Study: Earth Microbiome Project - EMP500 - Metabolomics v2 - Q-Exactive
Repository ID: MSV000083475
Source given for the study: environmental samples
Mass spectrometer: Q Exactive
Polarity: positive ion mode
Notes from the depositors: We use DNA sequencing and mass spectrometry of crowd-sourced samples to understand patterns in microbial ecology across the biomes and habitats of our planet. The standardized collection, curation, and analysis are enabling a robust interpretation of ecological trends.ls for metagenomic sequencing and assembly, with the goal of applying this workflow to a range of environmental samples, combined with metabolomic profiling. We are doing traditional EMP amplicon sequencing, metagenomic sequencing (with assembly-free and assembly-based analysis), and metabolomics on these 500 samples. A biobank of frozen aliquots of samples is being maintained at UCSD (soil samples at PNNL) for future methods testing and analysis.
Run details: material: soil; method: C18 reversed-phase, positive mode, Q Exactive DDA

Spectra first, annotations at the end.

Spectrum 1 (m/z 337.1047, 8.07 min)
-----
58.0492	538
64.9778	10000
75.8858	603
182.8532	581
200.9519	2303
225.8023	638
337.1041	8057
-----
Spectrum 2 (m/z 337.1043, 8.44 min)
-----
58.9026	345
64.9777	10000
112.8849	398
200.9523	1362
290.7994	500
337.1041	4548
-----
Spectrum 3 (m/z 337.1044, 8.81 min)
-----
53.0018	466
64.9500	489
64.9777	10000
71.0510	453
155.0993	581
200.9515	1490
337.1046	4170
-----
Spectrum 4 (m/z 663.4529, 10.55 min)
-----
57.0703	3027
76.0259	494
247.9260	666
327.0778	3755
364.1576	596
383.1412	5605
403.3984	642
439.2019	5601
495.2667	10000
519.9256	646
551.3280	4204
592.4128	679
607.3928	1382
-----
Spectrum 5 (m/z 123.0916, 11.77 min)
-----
67.0545	58 "C5H7+ (C2H4N2 lost)"
82.0653	252 "C5H8N+ (C2H3N lost)"
123.0916	10000 "C7H11N2+ precursor"
-----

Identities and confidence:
1 (337.1047): Not annotated.
2 (337.1043): Unknown.
3 (337.1044): Unknown.
4 (663.4529): No confident match or formula.
5 (123.0916): Composition C7H11N2+; not identified further.
